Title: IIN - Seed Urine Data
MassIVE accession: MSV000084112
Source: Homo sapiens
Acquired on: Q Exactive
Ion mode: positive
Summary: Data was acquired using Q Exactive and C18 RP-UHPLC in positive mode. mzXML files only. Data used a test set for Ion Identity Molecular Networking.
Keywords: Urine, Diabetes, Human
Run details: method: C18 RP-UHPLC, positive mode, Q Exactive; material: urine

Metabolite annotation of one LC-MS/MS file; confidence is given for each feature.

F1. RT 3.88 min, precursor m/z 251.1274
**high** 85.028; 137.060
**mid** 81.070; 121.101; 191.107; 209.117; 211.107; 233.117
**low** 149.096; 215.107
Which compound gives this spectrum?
The ion is C14H19O4+. (p = 1.00).
Annotated peaks: 233.117 = C14H17O3+ (loss of H2O); 215.107 = C14H15O2+ (loss of 2 H2O); 209.117 = C12H17O3+ (loss of C2H2O); 191.107 = C12H15O2+ (loss of C2H4O2); 149.096 = C10H13O+; 137.060 = C8H9O2+; 121.101 = C9H13+; 85.028 = C4H5O2+; 81.070 = C6H9+

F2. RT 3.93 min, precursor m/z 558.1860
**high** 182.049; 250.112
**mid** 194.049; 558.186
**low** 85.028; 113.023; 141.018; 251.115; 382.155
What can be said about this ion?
Likely formula C22H31N5O10S ([M+H]+, ion C22H32N5O10S+). Class: Purine nucleosides. (p = 0.96).
Annotated peaks: 558.186 = C22H32N5O10S+ precursor; 382.155 = C16H24N5O4S+; 194.049 = C7H8N5S+; 182.049 = C6H8N5S+; 141.018 = C6H5O4+; 85.028 = C4H5O2+

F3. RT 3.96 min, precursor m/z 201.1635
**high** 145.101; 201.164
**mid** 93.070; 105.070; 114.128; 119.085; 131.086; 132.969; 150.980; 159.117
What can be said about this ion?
The ion is C15H21+. (p = 0.98).
Annotated peaks: 201.164 = C15H21+ precursor; 159.117 = C12H15+ (loss of C3H6); 145.101 = C11H13+ (loss of C4H8); 131.086 = C10H11+ (loss of C5H10); 119.085 = C9H11+ (loss of C6H10); 105.070 = C8H9+ (loss of C7H12); 93.070 = C7H9+

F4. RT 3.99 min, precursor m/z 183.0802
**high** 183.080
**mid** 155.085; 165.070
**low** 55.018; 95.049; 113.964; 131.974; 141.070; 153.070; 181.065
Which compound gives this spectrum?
The ion is C13H11O+. (p = 1.00).
Annotated peaks: 183.080 = C13H11O+ precursor; 165.070 = C13H9+ (loss of H2O); 155.085 = C12H11+ (loss of CO); 153.070 = C12H9+ (loss of CH2O); 141.070 = C11H9+ (loss of C2H2O); 95.049 = C6H7O+ (loss of C7H4); 55.018 = C3H3O+

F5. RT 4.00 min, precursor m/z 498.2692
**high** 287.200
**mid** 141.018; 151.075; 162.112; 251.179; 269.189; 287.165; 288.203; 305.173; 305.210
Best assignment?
Likely formula C25H36O9 ([M+NH4]+, ion C25H40NO9+). Class: Steroids and steroid derivatives. (p = 0.91).
Annotated peaks: 305.210 = C19H29O3+; 305.173 = C18H25O4+; 287.200 = C19H27O2+; 287.165 = C18H23O3+; 269.189 = C19H25O+; 251.179 = C19H23+; 162.112 = C7H16NO3+; 151.075 = C9H11O2+; 141.018 = C6H5O4+
Candidates for C25H36O9 [M+NH4]+, with the chance of each: 10% 11-Oxo-androsterone glucuronide, CC12CC(=O)C3C(CCC4CC(OC5OC(C(=O)O)C(O)C(O)C5O)CCC43C)C1CCC2=O; 90% none of these

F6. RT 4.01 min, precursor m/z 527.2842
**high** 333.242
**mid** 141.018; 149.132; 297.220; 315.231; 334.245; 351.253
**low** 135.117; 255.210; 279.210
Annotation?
Likely formula C27H42O10 ([M+H]+, ion C27H43O10+). Class: Steroids and steroid derivatives. (p = 0.95).
Annotated peaks: 351.253 = C21H35O4+; 333.242 = C21H33O3+; 315.231 = C21H31O2+; 297.220 = C21H29O+; 279.210 = C21H27+; 255.210 = C19H27+; 149.132 = C11H17+; 141.018 = C6H5O4+; 135.117 = C10H15+
Candidates for C27H42O10 [M+H]+, with the chance of each: 8% CC12CC(=O)C3C(CCC4CC(OC5OC(C(=O)O)C(O)C(O)C5O)CCC43C)C1CCC2C(O)CO; 4% CC12CCC(O)CC1CCC1C2CCC2(C)C1CCC2(O)C(=O)COC1OC(C(=O)O)C(O)C(O)C1O; 88% none of these

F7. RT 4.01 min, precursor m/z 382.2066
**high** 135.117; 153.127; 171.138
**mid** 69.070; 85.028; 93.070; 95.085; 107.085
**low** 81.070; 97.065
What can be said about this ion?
Likely formula C16H28O9 ([M+NH4]+, ion C16H32NO9+). (p = 0.98).
Annotated peaks: 171.138 = C10H19O2+; 153.127 = C10H17O+; 135.117 = C10H15+; 107.085 = C8H11+; 97.065 = C6H9O+; 95.085 = C7H11+; 93.070 = C7H9+; 85.028 = C4H5O2+; 81.070 = C6H9+; 69.070 = C5H9+

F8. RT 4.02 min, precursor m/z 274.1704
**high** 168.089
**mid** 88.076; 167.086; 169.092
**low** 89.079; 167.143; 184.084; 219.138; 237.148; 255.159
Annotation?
Unassigned.

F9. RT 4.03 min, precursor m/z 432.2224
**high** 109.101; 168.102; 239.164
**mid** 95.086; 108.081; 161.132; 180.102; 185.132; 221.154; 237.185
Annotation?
The ion is C20H34NO9+. (p = 0.93).
Annotated peaks: 239.164 = C14H23O3+; 237.185 = C15H25O2+; 221.154 = C14H21O2+; 185.132 = C14H17+; 180.102 = C10H14NO2+; 168.102 = C9H14NO2+; 161.132 = C12H17+; 109.101 = C8H13+; 95.086 = C7H11+

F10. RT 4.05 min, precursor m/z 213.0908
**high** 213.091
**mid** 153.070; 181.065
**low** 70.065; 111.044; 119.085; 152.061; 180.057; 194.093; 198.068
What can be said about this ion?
The ion is C14H13O2+. (p = 1.00).
Annotated peaks: 213.091 = C14H13O2+ precursor; 198.068 = C13H10O2+•; 181.065 = C13H9O+ (loss of CH4O); 153.070 = C12H9+ (loss of C2H4O2); 152.061 = C12H8+•; 111.044 = C6H7O2+

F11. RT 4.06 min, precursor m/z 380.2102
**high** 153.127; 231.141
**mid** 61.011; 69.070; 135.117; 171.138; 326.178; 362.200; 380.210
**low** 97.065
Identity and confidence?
Tentative composition C17H34NO6S+. (p = 0.58).
Annotated peaks: 380.210 = C17H34NO6S+ precursor; 362.200 = C17H32NO5S+ (loss of H2O); 326.178 = C17H28NO3S+ (loss of 3 H2O); 231.141 = C12H23O2S+; 171.138 = C10H19O2+; 153.127 = C10H17O+; 135.117 = C10H15+; 97.065 = C6H9O+; 69.070 = C5H9+; 61.011 = C2H5S+

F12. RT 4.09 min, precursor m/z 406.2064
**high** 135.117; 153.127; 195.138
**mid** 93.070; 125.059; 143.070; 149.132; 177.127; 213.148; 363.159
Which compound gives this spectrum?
Likely formula C18H28O9 ([M+NH4]+, ion C18H32NO9+). (p = 0.98).
Annotated peaks: 213.148 = C12H21O3+; 195.138 = C12H19O2+; 177.127 = C12H17O+; 153.127 = C10H17O+; 149.132 = C11H17+; 143.070 = C7H11O3+; 135.117 = C10H15+; 125.059 = C7H9O2+; 93.070 = C7H9+
